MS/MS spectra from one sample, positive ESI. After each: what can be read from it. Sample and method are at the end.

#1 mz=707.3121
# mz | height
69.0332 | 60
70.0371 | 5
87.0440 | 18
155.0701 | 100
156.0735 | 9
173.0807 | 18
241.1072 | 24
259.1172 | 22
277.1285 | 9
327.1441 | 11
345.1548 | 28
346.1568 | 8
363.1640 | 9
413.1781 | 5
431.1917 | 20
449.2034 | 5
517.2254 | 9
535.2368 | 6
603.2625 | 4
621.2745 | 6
Ion C32H51O17+, likely [M+H]+ of C32H50O17; structure open. Likely class: Carboxylic acids and derivatives. tR 9.8 min.
Peak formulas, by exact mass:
69.0332 C4H5O+
87.0440 C4H7O2+
155.0701 C8H11O3+
173.0807 C8H13O4+
241.1072 C12H17O5+
259.1172 C12H19O6+
277.1285 C12H21O7+
327.1441 C16H23O7+
345.1548 C16H25O8+
363.1640 C16H27O9+
431.1917 C20H31O10+
535.2368 C24H39O13+
603.2625 C28H43O14+
621.2745 C28H45O15+ loss of C4H6O2
Candidates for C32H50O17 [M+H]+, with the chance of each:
CC(O)CC(=O)OC(C)CC(=O)OC(C)CC(=O)OC(C)CC(=O)OC(C)CC(=O)OC(C)CC(=O)OC(C)CC(=O)OC(C)CC(=O)O (in silico) 22%
other 78%

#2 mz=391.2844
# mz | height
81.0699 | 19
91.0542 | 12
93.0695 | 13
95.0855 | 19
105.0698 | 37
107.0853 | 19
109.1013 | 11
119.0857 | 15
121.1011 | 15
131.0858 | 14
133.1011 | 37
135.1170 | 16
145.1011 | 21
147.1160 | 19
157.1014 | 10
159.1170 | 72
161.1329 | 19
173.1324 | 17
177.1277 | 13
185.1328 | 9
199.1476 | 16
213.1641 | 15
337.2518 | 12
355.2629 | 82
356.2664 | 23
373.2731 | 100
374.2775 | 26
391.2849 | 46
Ion C24H39O4+, likely [M+H]+ of C24H38O4; structure open. Likely class: Steroids and steroid derivatives. tR 9.6 min.
Peak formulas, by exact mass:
81.0699 C6H9+
91.0542 C7H7+
93.0695 C7H9+
95.0855 C7H11+
105.0698 C8H9+
107.0853 C8H11+
109.1013 C8H13+
119.0857 C9H11+
121.1011 C9H13+
131.0858 C10H11+
133.1011 C10H13+
135.1170 C10H15+
145.1011 C11H13+
147.1160 C11H15+
157.1014 C12H13+
159.1170 C12H15+
161.1329 C12H17+
173.1324 C13H17+
177.1277 C12H17O+
185.1328 C14H17+
199.1476 C15H19+
213.1641 C16H21+
337.2518 C24H33O+ loss of 3 H2O
355.2629 C24H35O2+ loss of 2 H2O
373.2731 C24H37O3+ loss of H2O
391.2849 C24H39O4+ (precursor)
Candidates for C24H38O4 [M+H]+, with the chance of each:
CC(CCC(=O)O)C1CCC2C3CC(=O)C4CC(O)CCC4(C)C3CCC12C 9%
3beta,7beta-Dihydroxychol-5-en-24-oic Acid, CC(CCC(=O)O)C1CCC2C3C(O)C=C4CC(O)CCC4(C)C3CCC12C 5%
other 86%

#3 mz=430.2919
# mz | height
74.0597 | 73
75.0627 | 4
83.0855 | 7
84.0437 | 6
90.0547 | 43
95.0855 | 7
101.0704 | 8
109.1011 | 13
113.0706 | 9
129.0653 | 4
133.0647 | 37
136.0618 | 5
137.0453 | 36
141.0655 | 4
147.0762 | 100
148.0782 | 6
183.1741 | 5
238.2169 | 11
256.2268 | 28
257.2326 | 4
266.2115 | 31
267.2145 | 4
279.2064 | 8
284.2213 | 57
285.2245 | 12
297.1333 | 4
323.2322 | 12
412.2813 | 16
Ion C21H40N3O6+, likely [M+H]+ of C21H39N3O6; structure open. Likely class: Carboxylic acids and derivatives. tR 9.7 min.
Peak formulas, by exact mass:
74.0597 C3H8NO+
83.0855 C6H11+
84.0437 C4H6NO+
90.0547 C3H8NO2+
95.0855 C7H11+
101.0704 C4H9N2O+
109.1011 C8H13+
113.0706 C5H9N2O+
129.0653 C5H9N2O2+
133.0647 C9H9O+
137.0453 C4H9O5+
141.0655 C6H9N2O2+
147.0762 C5H11N2O3+
183.1741 C12H23O+
238.2169 C15H28NO+
256.2268 C15H30NO2+
266.2115 C16H28NO2+
279.2064 C16H27N2O2+
284.2213 C16H30NO3+
323.2322 C18H31N2O3+
412.2813 C21H38N3O5+ loss of H2O
Candidates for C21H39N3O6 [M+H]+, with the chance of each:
CCCCCCCCCCCC(=O)NC(C(=O)NCC(=O)NC(C)C(=O)O)C(C)O (in silico) 16%
other 84%

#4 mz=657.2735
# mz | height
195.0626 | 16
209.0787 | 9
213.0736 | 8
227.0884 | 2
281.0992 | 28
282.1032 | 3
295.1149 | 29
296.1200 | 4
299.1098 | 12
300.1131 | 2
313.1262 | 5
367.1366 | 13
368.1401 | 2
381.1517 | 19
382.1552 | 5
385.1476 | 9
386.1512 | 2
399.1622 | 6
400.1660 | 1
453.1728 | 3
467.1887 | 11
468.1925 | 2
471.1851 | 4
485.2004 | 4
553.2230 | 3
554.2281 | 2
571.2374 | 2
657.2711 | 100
Ion C29H46NaO15+, likely [M+Na]+ of C29H46O15; structure open. Likely class: Carboxylic acids and derivatives. tR 9.6 min.
Peak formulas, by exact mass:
195.0626 C8H12NaO4+
209.0787 C9H14NaO4+
213.0736 C8H14NaO5+
227.0884 C9H16NaO5+
281.0992 C12H18NaO6+
295.1149 C13H20NaO6+
299.1098 C12H20NaO7+
313.1262 C13H22NaO7+
367.1366 C16H24NaO8+
381.1517 C17H26NaO8+
385.1476 C16H26NaO9+
399.1622 C17H28NaO9+
453.1728 C20H30NaO10+
467.1887 C21H32NaO10+
657.2711 C29H46NaO15+ (precursor)
Candidates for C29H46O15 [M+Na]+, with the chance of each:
COC(=O)CC(C)OC(=O)CC(C)OC(=O)CC(C)OC(=O)CC(C)OC(=O)CC(C)OC(=O)CC(C)OC(=O)CC(C)O (in silico) 18%
other 82%

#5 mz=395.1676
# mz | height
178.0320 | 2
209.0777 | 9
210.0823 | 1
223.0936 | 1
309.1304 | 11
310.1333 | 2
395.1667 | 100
Composition C18H28NaO8+; not identified further. tR 9.7 min.
Peak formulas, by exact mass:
209.0777 C9H14NaO4+
223.0936 C10H16NaO4+
309.1304 C14H22NaO6+ loss of C4H6O2
395.1667 C18H28NaO8+ (precursor)

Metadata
Sample origin: Burkholderia cenocepacia
Acquired on: impact II
Preparation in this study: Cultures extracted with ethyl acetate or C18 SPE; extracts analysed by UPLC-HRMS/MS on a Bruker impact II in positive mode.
Run details: method: positive mode, impact II; medium: synthetic CF sputum medium (SCFM2); strain: K56-2; genotype: hmgA mutant (pyomelanin-producing)
Data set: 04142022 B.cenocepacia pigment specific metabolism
